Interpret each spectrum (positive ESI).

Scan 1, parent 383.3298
95.085   16 <C7H11+>
157.101   16 <C12H13+>
183.116   13 <C14H15+>
185.132   12 <C14H17+ loss of C13H26O>
197.132   15 <C15H17+ loss of C12H26O>
211.148   19 <C16H19+ loss of C11H24O>
365.320   46 <C27H41+ loss of H2O>
366.324   12
381.242   13
383.331   100 <C27H43O+ (precursor)>
Call: Composition C27H43O+; not identified further. Eluted at 13.3 min.
Possible structures (probability): CC(C)CCCC(C)C1CC=C2C3=C(CCC21C)C1(C)CCC(O)CC1=CC3 as [M+H]+, p=0.08; CC(C)CCCC(C)C1CCC2C3C(O)C=C4CC(O)CCC4(C)C3CC(O)C12C as [M+H-2H2O]+, p=0.06; not listed, p=0.86

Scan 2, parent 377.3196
69.069   5 <C5H9+>
93.070   6 <C7H9+>
95.085   7 <C7H11+>
107.085   8 <C8H11+>
149.132   5 <C11H17+>
157.101   49 <C12H13+>
158.104   8
159.116   20 <C12H15+>
171.116   7 <C13H15+>
377.320   100 <C28H41+ (precursor)>
Call: Composition C28H41+; not identified further. Eluted at 13.4 min.

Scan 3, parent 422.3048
81.070   11 <C6H9+>
95.085   27 <C7H11+>
137.132   22
200.105   13
216.102   29 <C13H14NO2+>
217.108   11
286.181   20 <C18H24NO2+ loss of C10H16>
298.180   15 <C19H24NO2+ loss of C9H16>
404.296   10 <C28H38NO+ loss of H2O>
422.305   100 <C28H40NO2+ (precursor)>
Call: Best ion formula, uncertain: C28H40NO2+. Eluted at 13.5 min.

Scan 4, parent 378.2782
81.069   14 <C6H9+>
95.085   23 <C7H11+>
117.057   11
130.065   17 <C9H8N+>
137.132   15
144.080   69 <C10H10N+>
145.086   16
184.111   19 <C13H14N+ loss of C13H22O>
254.154   10 <C17H20NO+ loss of C9H16>
378.279   100 <C26H36NO+ (precursor)>
Call: Ion C26H36NO+, likely [M+H]+ of C26H35NO; structure open. Eluted at 13.6 min.

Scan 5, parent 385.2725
81.069   31 <C6H9+>
95.085   76 <C7H11+>
107.085   41 <C8H11+>
109.101   38 <C8H13+>
119.085   29 <C9H11+>
121.101   29 <C9H13+>
137.132   46
191.179   30 <C14H23+ loss of C11H14O3>
271.241   71 <C20H31+ loss of C5H6O3>
385.273   100 <C25H37O3+ (precursor)>
Call: Composition C25H37O3+; not identified further. Eluted at 13.7 min.

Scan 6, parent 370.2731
81.069   23 <C6H9+>
95.085   54 <C7H11+>
109.101   14 <C8H13+>
137.132   75
147.043   11 <C9H7O2+>
165.054   13
217.122   13 <C14H17O2+ loss of C10H19N>
299.236   41 <C21H31O+ loss of C3H5NO>
353.247   12 <C24H33O2+ loss of NH3>
370.273   100 <C24H36NO2+ (precursor)>
Call: Best ion formula, uncertain: C24H36NO2+. Eluted at 14.0 min.

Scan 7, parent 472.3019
95.085   2 <C7H11+>
137.132   2
315.229   2
375.251   1
412.282   26 <C24H39NNaO3+ loss of C2H4O2>
413.286   7
414.289   1
469.292   1
470.296   1
472.303   100
Call: Ion C26H43NNaO5+, likely [M+Na]+ of C26H43NO5; structure open. Eluted at 14.1 min.

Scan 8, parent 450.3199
81.069   10 <C6H9+>
95.085   18 <C7H11+>
107.085   11 <C8H11+>
109.101   12 <C8H13+>
121.101   10 <C9H13+>
123.116   7 <C9H15+>
247.241   9 <C18H31+>
390.299   100 <C24H40NO3+ loss of C2H4O2>
391.303   25
450.321   37 <C26H44NO5+ (precursor)>
Call: Composition C26H44NO5+; not identified further. Eluted at 14.1 min.

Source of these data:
Sample origin: Dictyonella (sponge)
Extract: dichloromethane-methanol (1:1)
Setting: Solomon Islands
Method: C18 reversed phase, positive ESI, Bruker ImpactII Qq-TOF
Material: frozen sponge tissue
Study: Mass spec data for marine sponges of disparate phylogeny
